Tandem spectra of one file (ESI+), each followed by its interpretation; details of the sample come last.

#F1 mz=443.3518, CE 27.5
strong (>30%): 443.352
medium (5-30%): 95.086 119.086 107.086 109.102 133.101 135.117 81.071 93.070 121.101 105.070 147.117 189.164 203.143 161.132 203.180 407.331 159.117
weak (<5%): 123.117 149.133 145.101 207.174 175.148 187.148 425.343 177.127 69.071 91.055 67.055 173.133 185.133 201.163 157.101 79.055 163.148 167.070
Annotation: Level 3: related to the [M+H-H2O]+ ion of Panaxatriol, CC1(C)CCCC(C)(C2CCC3(C)C2C(O)CC2C4(C)CCC(O)C(C)(C)C4C(O)CC23C)O1, with -CH4 (-16.0313 Da). That gives C29H47O3+. Treat the relationship as a lead only.
Peak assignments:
67.055 C5H7+
69.071 C5H9+
79.055 C6H7+
81.071 C6H9+
91.055 C7H7+
93.070 C7H9+
95.086 C7H11+
105.070 C8H9+
107.086 C8H11+
109.102 C8H13+
119.086 C9H11+
121.101 C9H13+
123.117 C9H15+
133.101 C10H13+
135.117 C10H15+
145.101 C11H13+
147.117 C11H15+
149.133 C11H17+
157.101 C12H13+
159.117 C12H15+
161.132 C12H17+
163.148 C12H19+
173.133 C13H17+
175.148 C13H19+
185.133 C14H17+
187.148 C14H19+
189.164 C14H21+
201.163 C15H21+
203.180 C15H23+
207.174 C14H23O+
407.331 C29H43O+ (loss of 2 H2O)
425.343 C29H45O2+ (loss of H2O)
443.352 C29H47O3+ (precursor)

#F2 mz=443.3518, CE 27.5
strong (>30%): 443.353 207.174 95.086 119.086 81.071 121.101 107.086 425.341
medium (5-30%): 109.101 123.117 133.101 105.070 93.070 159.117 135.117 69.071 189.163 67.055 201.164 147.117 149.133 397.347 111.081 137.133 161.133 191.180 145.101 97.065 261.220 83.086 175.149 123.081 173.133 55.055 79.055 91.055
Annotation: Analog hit: Protopanaxatriol | CC(C)=CCCC(C)(O)C1CCC2(C)C1C(O)CC1C3(C)CCC(O)C(C)(C)C3C(O)CC12C | [M+H-2H2O]+ | delta +1.9793 | +O -CH2. That gives C29H47O3+. Treat the relationship as a lead only.
Peak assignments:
55.055 C4H7+
67.055 C5H7+
69.071 C5H9+
79.055 C6H7+
81.071 C6H9+
83.086 C6H11+
91.055 C7H7+
93.070 C7H9+
95.086 C7H11+
97.065 C6H9O+
105.070 C8H9+
107.086 C8H11+
109.101 C8H13+
111.081 C7H11O+
119.086 C9H11+
121.101 C9H13+
123.081 C8H11O+
123.117 C9H15+
133.101 C10H13+
135.117 C10H15+
145.101 C11H13+
147.117 C11H15+
149.133 C11H17+
159.117 C12H15+
161.133 C12H17+
173.133 C13H17+
175.149 C13H19+
189.163 C14H21+
191.180 C14H23+
201.164 C15H21+
207.174 C14H23O+
425.341 C29H45O2+ (loss of H2O)
443.353 C29H47O3+ (precursor)

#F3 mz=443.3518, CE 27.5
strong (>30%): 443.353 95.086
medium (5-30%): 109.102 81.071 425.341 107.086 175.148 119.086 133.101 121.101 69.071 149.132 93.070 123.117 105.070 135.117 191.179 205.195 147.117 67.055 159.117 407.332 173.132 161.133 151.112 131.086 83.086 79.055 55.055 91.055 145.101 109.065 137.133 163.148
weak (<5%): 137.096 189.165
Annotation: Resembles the [M+H-H2O]+ spectrum of Panaxatriol (CC1(C)CCCC(C)(C2CCC3(C)C2C(O)CC2C4(C)CCC(O)C(C)(C)C4C(O)CC23C)O1, m/z 459.3833); the precursor differs by -CH4. Ion formula C29H47O3+. The formula is firmer than the structure.
Peak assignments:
67.055 C5H7+
69.071 C5H9+
79.055 C6H7+
81.071 C6H9+
83.086 C6H11+
91.055 C7H7+
93.070 C7H9+
95.086 C7H11+
105.070 C8H9+
107.086 C8H11+
109.065 C7H9O+
109.102 C8H13+
119.086 C9H11+
121.101 C9H13+
123.117 C9H15+
131.086 C10H11+
133.101 C10H13+
135.117 C10H15+
145.101 C11H13+
147.117 C11H15+
149.132 C11H17+
151.112 C10H15O+
159.117 C12H15+
161.133 C12H17+
163.148 C12H19+
173.132 C13H17+
175.148 C13H19+
189.165 C14H21+
407.332 C29H43O+ (loss of 2 H2O)
425.341 C29H45O2+ (loss of H2O)
443.353 C29H47O3+ (precursor)

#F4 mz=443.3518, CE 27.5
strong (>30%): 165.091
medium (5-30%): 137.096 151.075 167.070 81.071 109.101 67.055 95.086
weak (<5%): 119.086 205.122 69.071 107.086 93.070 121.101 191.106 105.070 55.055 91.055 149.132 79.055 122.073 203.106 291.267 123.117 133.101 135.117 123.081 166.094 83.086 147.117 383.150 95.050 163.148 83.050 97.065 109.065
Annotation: Composition C29H47O3+; not identified further. (p = 1.00).
Peak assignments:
67.055 C5H7+
81.071 C6H9+
95.086 C7H11+
109.101 C8H13+
119.086 C9H11+
137.096 C9H13O+
151.075 C9H11O2+
165.091 C10H13O2+
167.070 C9H11O3+
205.122 C13H17O2+

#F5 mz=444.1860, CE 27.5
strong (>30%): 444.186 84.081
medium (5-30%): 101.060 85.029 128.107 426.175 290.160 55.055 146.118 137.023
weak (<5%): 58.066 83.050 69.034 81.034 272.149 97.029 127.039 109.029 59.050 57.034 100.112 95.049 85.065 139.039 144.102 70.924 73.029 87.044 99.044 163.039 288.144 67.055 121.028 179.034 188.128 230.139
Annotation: Composition C20H30NO10+; not identified further. (p = 0.96).
Peak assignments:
55.055 C4H7+
58.066 C3H8N+
69.034 C4H5O+
81.034 C5H5O+
83.050 C5H7O+
84.081 C5H10N+
85.029 C4H5O2+
97.029 C5H5O2+
101.060 C5H9O2+
128.107 C7H14NO+
137.023 C7H5O3+
146.118 C7H16NO2+
272.149 C13H22NO5+
290.160 C13H24NO6+
426.175 C20H28NO9+ (loss of H2O)
444.186 C20H30NO10+ (precursor)

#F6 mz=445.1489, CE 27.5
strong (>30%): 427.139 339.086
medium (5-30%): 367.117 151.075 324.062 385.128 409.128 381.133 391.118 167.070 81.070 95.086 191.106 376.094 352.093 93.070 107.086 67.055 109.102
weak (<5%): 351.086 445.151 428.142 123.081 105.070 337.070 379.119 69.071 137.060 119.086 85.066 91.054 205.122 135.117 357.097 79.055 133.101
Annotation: Composition C23H25O9+; not identified further. (p = 1.00).
Peak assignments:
67.055 C5H7+
81.070 C6H9+
93.070 C7H9+
95.086 C7H11+
107.086 C8H11+
109.102 C8H13+
123.081 C8H11O+
151.075 C9H11O2+
167.070 C9H11O3+
191.106 C12H15O2+
324.062 C18H12O6+•
339.086 C19H15O6+
351.086 C20H15O6+ (loss of C3H10O3)
367.117 C21H19O6+ (loss of C2H6O3)
381.133 C22H21O6+ (loss of CH2O2 + H2O)
385.128 C21H21O7+ (loss of C2H4O2)
391.118 C23H19O6+ (loss of 3 H2O)
409.128 C23H21O7+ (loss of 2 H2O)
427.139 C23H23O8+ (loss of H2O)
445.151 C23H25O9+ (precursor)

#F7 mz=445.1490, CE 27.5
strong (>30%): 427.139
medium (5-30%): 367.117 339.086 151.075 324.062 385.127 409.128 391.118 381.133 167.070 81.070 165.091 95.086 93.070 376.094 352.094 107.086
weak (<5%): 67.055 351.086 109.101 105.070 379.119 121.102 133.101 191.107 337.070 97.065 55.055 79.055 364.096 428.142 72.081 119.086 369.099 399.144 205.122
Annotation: Composition C23H25O9+; not identified further. (p = 1.00).
Peak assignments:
67.055 C5H7+
81.070 C6H9+
93.070 C7H9+
95.086 C7H11+
107.086 C8H11+
151.075 C9H11O2+
165.091 C10H13O2+
167.070 C9H11O3+
324.062 C18H12O6+•
339.086 C19H15O6+
351.086 C20H15O6+ (loss of C3H10O3)
367.117 C21H19O6+ (loss of C2H6O3)
381.133 C22H21O6+ (loss of CH2O2 + H2O)
385.127 C21H21O7+ (loss of C2H4O2)
391.118 C23H19O6+ (loss of 3 H2O)
409.128 C23H21O7+ (loss of 2 H2O)
427.139 C23H23O8+ (loss of H2O)

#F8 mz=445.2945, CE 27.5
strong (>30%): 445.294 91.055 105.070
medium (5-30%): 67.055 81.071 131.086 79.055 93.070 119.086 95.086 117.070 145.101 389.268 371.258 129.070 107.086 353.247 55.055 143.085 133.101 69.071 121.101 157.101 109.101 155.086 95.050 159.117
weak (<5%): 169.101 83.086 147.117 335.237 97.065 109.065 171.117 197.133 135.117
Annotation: Composition C27H41O5+; not identified further. (p = 0.99).
Peak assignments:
55.055 C4H7+
67.055 C5H7+
69.071 C5H9+
79.055 C6H7+
81.071 C6H9+
83.086 C6H11+
91.055 C7H7+
93.070 C7H9+
95.050 C6H7O+
95.086 C7H11+
97.065 C6H9O+
105.070 C8H9+
107.086 C8H11+
109.065 C7H9O+
109.101 C8H13+
117.070 C9H9+
119.086 C9H11+
121.101 C9H13+
129.070 C10H9+
131.086 C10H11+
133.101 C10H13+
135.117 C10H15+
143.085 C11H11+
145.101 C11H13+
147.117 C11H15+
155.086 C12H11+
157.101 C12H13+
159.117 C12H15+
169.101 C13H13+
171.117 C13H15+
197.133 C15H17+
335.237 C24H31O+
353.247 C24H33O2+ (loss of C3H8O3)
371.258 C24H35O3+ (loss of C3H6O2)
389.268 C24H37O4+ (loss of C3H4O)
445.294 C27H41O5+ (precursor)

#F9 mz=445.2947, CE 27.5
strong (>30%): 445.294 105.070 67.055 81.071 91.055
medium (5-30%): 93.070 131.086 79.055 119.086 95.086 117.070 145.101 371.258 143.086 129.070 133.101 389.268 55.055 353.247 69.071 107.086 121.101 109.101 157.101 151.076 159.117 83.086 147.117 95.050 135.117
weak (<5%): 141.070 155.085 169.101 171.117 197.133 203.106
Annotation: Composition C27H41O5+; not identified further. (p = 0.99).
Peak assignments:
55.055 C4H7+
67.055 C5H7+
69.071 C5H9+
79.055 C6H7+
81.071 C6H9+
83.086 C6H11+
91.055 C7H7+
93.070 C7H9+
95.050 C6H7O+
95.086 C7H11+
105.070 C8H9+
107.086 C8H11+
109.101 C8H13+
117.070 C9H9+
119.086 C9H11+
121.101 C9H13+
129.070 C10H9+
131.086 C10H11+
133.101 C10H13+
135.117 C10H15+
141.070 C11H9+
143.086 C11H11+
145.101 C11H13+
147.117 C11H15+
151.076 C9H11O2+
155.085 C12H11+
157.101 C12H13+
159.117 C12H15+
169.101 C13H13+
171.117 C13H15+
197.133 C15H17+
203.106 C13H15O2+
353.247 C24H33O2+ (loss of C3H8O3)
371.258 C24H35O3+ (loss of C3H6O2)
389.268 C24H37O4+ (loss of C3H4O)
445.294 C27H41O5+ (precursor)

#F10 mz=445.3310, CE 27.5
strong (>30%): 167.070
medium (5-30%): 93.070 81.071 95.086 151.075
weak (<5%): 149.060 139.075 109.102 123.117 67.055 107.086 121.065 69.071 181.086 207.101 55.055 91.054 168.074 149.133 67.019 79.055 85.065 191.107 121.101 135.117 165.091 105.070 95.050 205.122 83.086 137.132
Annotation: Composition C28H45O4+; not identified further. (p = 0.92).
Peak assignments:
81.071 C6H9+
93.070 C7H9+
95.086 C7H11+
109.102 C8H13+
139.075 C8H11O2+
149.060 C9H9O2+
151.075 C9H11O2+
167.070 C9H11O3+

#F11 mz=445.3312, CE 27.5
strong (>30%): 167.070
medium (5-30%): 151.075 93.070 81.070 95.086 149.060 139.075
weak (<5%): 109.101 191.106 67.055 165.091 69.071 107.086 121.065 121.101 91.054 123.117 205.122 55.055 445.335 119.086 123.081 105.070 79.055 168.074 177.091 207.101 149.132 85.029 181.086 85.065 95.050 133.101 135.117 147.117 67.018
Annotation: Composition C28H45O4+; not identified further. (p = 0.92).
Peak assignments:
81.070 C6H9+
93.070 C7H9+
95.086 C7H11+
109.101 C8H13+
139.075 C8H11O2+
149.060 C9H9O2+
151.075 C9H11O2+
167.070 C9H11O3+
191.106 C12H15O2+
445.335 C28H45O4+ (precursor)

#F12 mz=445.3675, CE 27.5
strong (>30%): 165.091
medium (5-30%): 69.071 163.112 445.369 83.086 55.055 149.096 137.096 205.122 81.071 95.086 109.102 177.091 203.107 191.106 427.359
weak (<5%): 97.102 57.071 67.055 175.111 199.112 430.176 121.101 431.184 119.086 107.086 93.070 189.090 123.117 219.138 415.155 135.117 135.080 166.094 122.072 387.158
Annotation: Composition C29H49O3+; not identified further. (p = 1.00).
Peak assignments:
55.055 C4H7+
57.071 C4H9+
69.071 C5H9+
81.071 C6H9+
83.086 C6H11+
95.086 C7H11+
97.102 C7H13+
109.102 C8H13+
137.096 C9H13O+
149.096 C10H13O+
163.112 C11H15O+
165.091 C10H13O2+
177.091 C11H13O2+
191.106 C12H15O2+
203.107 C13H15O2+
205.122 C13H17O2+
427.359 C29H47O2+ (loss of H2O)
445.369 C29H49O3+ (precursor)

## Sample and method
Source given for the study: Ormosia hosiei
MS platform: Q Exactive
Title: Reference metabolome of Ormosia hosiei, several tissues, redundant spectra removed
